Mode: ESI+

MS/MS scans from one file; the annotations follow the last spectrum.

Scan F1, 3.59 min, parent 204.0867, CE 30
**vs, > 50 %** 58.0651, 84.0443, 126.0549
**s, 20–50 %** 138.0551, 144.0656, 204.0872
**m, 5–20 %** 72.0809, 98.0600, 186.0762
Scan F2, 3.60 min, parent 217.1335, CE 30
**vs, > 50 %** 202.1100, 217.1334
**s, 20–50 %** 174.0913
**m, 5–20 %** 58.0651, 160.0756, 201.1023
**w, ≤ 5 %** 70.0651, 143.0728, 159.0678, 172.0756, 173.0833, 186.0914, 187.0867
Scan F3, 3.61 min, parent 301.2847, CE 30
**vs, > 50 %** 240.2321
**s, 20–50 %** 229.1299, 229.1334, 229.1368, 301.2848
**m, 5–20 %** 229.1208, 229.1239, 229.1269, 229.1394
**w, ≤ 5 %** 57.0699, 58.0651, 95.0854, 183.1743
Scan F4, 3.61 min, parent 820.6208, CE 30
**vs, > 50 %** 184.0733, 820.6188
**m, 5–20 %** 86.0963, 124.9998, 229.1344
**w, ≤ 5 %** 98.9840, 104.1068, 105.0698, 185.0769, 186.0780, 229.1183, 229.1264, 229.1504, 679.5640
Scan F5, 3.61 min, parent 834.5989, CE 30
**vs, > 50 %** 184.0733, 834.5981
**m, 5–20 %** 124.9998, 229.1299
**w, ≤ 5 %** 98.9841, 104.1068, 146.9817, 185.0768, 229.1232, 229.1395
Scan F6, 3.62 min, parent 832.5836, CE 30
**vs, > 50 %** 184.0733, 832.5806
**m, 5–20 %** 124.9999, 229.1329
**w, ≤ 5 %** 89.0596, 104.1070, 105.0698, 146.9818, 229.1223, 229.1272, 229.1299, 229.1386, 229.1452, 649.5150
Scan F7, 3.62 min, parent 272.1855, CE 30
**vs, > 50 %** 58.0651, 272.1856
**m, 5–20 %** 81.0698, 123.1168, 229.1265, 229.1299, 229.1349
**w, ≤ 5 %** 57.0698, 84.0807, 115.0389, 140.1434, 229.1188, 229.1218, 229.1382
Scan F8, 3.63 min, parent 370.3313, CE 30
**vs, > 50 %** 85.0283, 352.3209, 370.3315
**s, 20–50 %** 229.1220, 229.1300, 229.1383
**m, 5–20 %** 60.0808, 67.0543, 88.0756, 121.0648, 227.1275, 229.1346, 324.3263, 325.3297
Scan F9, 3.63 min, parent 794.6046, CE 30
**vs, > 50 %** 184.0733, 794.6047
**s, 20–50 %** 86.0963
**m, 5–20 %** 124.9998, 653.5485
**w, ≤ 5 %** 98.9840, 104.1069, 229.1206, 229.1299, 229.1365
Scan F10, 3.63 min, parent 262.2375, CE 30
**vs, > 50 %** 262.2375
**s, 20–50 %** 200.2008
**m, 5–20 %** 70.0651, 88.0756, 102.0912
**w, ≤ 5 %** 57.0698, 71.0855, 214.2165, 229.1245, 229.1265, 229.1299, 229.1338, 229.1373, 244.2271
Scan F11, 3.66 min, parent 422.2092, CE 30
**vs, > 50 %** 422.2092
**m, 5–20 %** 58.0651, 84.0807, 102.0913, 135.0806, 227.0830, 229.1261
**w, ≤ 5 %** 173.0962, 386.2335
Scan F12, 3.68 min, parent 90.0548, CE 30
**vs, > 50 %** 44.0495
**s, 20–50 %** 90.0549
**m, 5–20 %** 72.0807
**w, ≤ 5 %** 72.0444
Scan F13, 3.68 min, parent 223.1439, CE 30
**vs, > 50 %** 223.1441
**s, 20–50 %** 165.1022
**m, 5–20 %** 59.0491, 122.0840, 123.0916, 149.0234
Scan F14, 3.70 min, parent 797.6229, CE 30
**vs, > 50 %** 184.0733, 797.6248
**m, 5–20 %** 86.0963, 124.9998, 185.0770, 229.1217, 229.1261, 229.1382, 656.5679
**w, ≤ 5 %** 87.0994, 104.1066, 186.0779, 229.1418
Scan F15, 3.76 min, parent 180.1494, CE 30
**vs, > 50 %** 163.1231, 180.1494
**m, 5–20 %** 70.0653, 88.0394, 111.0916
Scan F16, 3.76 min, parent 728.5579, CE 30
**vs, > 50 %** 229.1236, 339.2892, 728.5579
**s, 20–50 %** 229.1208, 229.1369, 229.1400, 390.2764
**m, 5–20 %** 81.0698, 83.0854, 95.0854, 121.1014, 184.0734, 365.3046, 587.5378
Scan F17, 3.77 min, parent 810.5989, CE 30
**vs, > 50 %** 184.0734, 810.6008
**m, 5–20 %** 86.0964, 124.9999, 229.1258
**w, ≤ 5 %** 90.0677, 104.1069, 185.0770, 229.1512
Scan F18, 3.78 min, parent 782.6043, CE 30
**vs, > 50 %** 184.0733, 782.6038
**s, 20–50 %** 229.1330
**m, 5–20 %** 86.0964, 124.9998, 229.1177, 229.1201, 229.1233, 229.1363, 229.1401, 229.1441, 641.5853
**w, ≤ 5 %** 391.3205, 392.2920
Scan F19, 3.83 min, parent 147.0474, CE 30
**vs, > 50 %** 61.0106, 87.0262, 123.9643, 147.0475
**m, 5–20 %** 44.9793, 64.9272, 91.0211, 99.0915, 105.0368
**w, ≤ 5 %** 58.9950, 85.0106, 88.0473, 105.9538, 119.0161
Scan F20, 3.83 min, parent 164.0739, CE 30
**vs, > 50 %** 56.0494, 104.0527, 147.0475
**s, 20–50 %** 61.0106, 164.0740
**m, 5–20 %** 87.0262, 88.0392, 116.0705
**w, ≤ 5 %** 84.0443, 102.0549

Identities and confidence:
F1 (204.0867): Ion formula C8H14NO5+; adduct and structure open. Likely class: Organooxygen compounds.
Annotated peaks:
- 204.0872 = C8H14NO5+ precursor
- 186.0762 = C8H12NO4+ loss of H2O
- 144.0656 = C6H10NO3+ loss of C2H4O2
- 138.0551 = C7H8NO2+ loss of CH6O3
- 126.0549 = C6H8NO2+ loss of C2H6O3
- 98.0600 = C5H8NO+
- 84.0443 = C4H6NO+
- 72.0809 = C4H10N+
- 58.0651 = C3H8N+
F2 (217.1335): Ion formula C13H17N2O+; adduct and structure open.
Annotated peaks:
- 217.1334 = C13H17N2O+ precursor
- 202.1100 = C12H14N2O+•
- 201.1023 = C12H13N2O+ loss of CH4
- 187.0867 = C11H11N2O+ loss of C2H6
- 174.0913 = C11H12NO+ loss of C2H5N
- 172.0756 = C11H10NO+ loss of C2H7N
- 160.0756 = C10H10NO+ loss of C3H7N
- 58.0651 = C3H8N+
F3 (301.2847): Ion C17H37N2O2+, likely [M+H]+ of C17H36N2O2; structure open.
Possible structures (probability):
- 0.47 lauramidopropyl dimethylamine oxide, CCCCCCCCCCCC(=O)NCCC[N+](C)(C)[O-] as [M+H]+
- 0.05 N-[3-(2-hydroxyethylamino)propyl]dodecanamide, CCCCCCCCCCCC(=O)NCCCNCCO as [M+H]+
- 0.04 3-(dodecanoylamino)propyl-hydroxy-dimethylazanium, CCCCCCCCCCCC(=O)NCCC[N+](C)(C)O as [M]+
- 0.44 something else
Annotated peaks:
- 301.2848 = C17H37N2O2+ precursor
- 240.2321 = C15H30NO+ loss of C2H7NO
F4 (820.6208): ether phosphatidylcholine; PC O-40:6; C48H86NO7P; [M+H]+.
Annotated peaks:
- 820.6188 = C48H87NO7P+ precursor
- 184.0733 = C5H15NO4P+
- 124.9998 = C2H6O4P+
- 86.0963 = C5H12N+
F5 (834.5989): Fragments are those of a phosphatidylcholine. Mass fits PC 40:6, C48H84NO8P, as [M+H]+.
Annotated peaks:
- 834.5981 = C48H85NO8P+ precursor
- 184.0733 = C5H15NO4P+
- 124.9998 = C2H6O4P+
F6 (832.5836): Ion C48H83NO8P+, likely [M+H]+ of C48H82NO8P; structure open. Likely class: Glycerophospholipids.
Annotated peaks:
- 832.5806 = C48H83NO8P+ precursor
- 184.0733 = C5H15NO4P+
- 124.9999 = C2H6O4P+
F7 (272.1855): Ion C14H26NO4+, likely [M+H]+ of C14H25NO4; structure open. Likely class: Fatty Acyls.
Possible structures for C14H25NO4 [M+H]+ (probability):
- 0.25 COC(=O)CCC(=O)OC1CC(C)(C)NC(C)(C)C1
- 0.23 CC1(C)CC(OC(=O)CCCC(=O)O)CC(C)(C)N1
- 0.04 CC(CC(=O)OC1CC(C)(C)NC(C)(C)C1)C(=O)O
- 0.48 something else
Annotated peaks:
- 272.1856 = C14H26NO4+ precursor
- 140.1434 = C9H18N+
- 123.1168 = C9H15+
- 115.0389 = C5H7O3+
- 84.0807 = C5H10N+
- 81.0698 = C6H9+
- 58.0651 = C3H8N+
F8 (370.3313): Ion formula C22H44NO3+; adduct and structure open.
Annotated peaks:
- 370.3315 = C22H44NO3+ precursor
- 352.3209 = C22H42NO2+ loss of H2O
- 324.3263 = C21H42NO+ loss of CH2O2
- 121.0648 = C8H9O+
- 88.0756 = C4H10NO+
- 85.0283 = C4H5O2+
- 67.0543 = C5H7+
- 60.0808 = C3H10N+
F9 (794.6046): [M+H]+ of PC O-38:5, C46H84NO7P (rule-based lipid annotation).
Annotated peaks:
- 794.6047 = C46H85NO7P+ precursor
- 184.0733 = C5H15NO4P+
- 124.9998 = C2H6O4P+
- 86.0963 = C5H12N+
F10 (262.2375): Ion formula C14H32NO3+; adduct and structure open. Likely class: Organonitrogen compounds.
Annotated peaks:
- 262.2375 = C14H32NO3+ precursor
- 244.2271 = C14H30NO2+ loss of H2O
- 214.2165 = C13H28NO+ loss of CH4O2
- 200.2008 = C12H26NO+ loss of C2H6O2
- 102.0912 = C5H12NO+
- 88.0756 = C4H10NO+
- 71.0855 = C5H11+
- 70.0651 = C4H8N+
- 57.0698 = C4H9+
F11 (422.2092): Ion C23H33ClNO4+, likely [M+H]+ of C23H32ClNO4; structure open. Likely class: Benzene and substituted derivatives.
Possible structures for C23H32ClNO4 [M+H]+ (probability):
- 0.12 CN(C)CC(O)COc1ccc(C(C)(C)c2ccc(OCC(O)CCl)cc2)cc1 (in silico)
- 0.07 CCNCC(O)COc1ccc(C(C)(C)c2ccc(OCC(O)CCl)cc2)cc1 (in silico)
- 0.81 something else
Annotated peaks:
- 422.2092 = C23H33ClNO4+ precursor
- 386.2335 = C23H32NO4+ loss of HCl
- 227.0830 = C12H16ClO2+
- 173.0962 = C12H13O+
- 135.0806 = C9H11O+
- 102.0913 = C5H12NO+
- 84.0807 = C5H10N+
- 58.0651 = C3H8N+
F12 (90.0548): Ion C3H8NO2+, likely [M+H]+ of C3H7NO2; structure open.
Possible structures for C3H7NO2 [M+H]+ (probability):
- 0.36 beta-Alanine, NCCC(=O)O
- 0.07 1-amino-1-hydroxypropan-2-one, CC(=O)C(N)O
- 0.06 1-aminoprop-2-ene-1,1-diol, C=CC(N)(O)O
- 0.51 something else
Annotated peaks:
- 90.0549 = C3H8NO2+ precursor
- 72.0444 = C3H6NO+ loss of H2O
- 44.0495 = C2H6N+ loss of CH2O2
F13 (223.1439): Ion formula C12H19N2O2+; adduct and structure open.
Annotated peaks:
- 223.1441 = C12H19N2O2+ precursor
- 165.1022 = C9H13N2O+ loss of C3H6O
- 123.0916 = C7H11N2+
- 122.0840 = C7H10N2+•
- 59.0491 = C3H7O+
F14 (797.6229): Unknown.
F15 (180.1494): Ion C10H18N3+, likely [M+H]+ of C10H17N3; structure open.
Annotated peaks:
- 180.1494 = C10H18N3+ precursor
- 163.1231 = C10H15N2+ loss of NH3
- 111.0916 = C6H11N2+ loss of C4H7N
- 70.0653 = C4H8N+
F16 (728.5579): Ion formula C41H79NO7P+; adduct and structure open. Likely class: Glycerophospholipids.
Annotated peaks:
- 728.5579 = C41H79NO7P+ precursor
- 587.5378 = C39H71O3+
- 390.2764 = C20H41NO4P+
- 365.3046 = C23H41O3+
- 339.2892 = C21H39O3+
- 184.0734 = C5H15NO4P+
- 121.1014 = C9H13+
- 95.0854 = C7H11+
- 83.0854 = C6H11+
- 81.0698 = C6H9+
F17 (810.5989): PC 38:4, C46H84NO8P, [M+H]+; phosphatidylcholine by its class-specific fragments.
Annotated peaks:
- 810.6008 = C46H85NO8P+ precursor
- 184.0734 = C5H15NO4P+
- 124.9999 = C2H6O4P+
- 86.0964 = C5H12N+
F18 (782.6043): Ion formula C45H85NO7P+; adduct and structure open. Likely class: Glycerophospholipids.
Annotated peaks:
- 782.6038 = C45H85NO7P+ precursor
- 641.5853 = C43H77O3+
- 184.0733 = C5H15NO4P+
- 124.9998 = C2H6O4P+
- 86.0964 = C5H12N+
F19 (147.0474): Ion formula C6H11O2S+; adduct and structure open. Another ion of the same compound would help confirm this.
Annotated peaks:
- 147.0475 = C6H11O2S+ precursor
- 119.0161 = C4H7O2S+ loss of C2H4
- 105.0368 = C4H9OS+ loss of C2H2O
- 91.0211 = C3H7OS+ loss of C3H4O
- 87.0262 = C4H7S+ loss of C2H4O2
- 61.0106 = C2H5S+ loss of C4H6O2
- 58.9950 = C2H3S+ loss of C4H8O2
- 44.9793 = CHS+
F20 (164.0739): [M+H]+, C6H13NO2S, COC(=O)C(N)CCSC, Methionine methyl ester [level 2]. Belongs to Organic acids and derivatives > Carboxylic acids and derivatives.
Annotated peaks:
- 164.0740 = C6H14NO2S+ precursor
- 147.0475 = C6H11O2S+ loss of NH3
- 116.0705 = C5H10NO2+ loss of CH4S
- 104.0527 = C4H10NS+ loss of C2H4O2
- 88.0392 = C3H6NO2+ loss of C3H8S
- 87.0262 = C4H7S+ loss of C2H7NO2
- 84.0443 = C4H6NO+ loss of C2H8OS
- 61.0106 = C2H5S+
- 56.0494 = C3H6N+
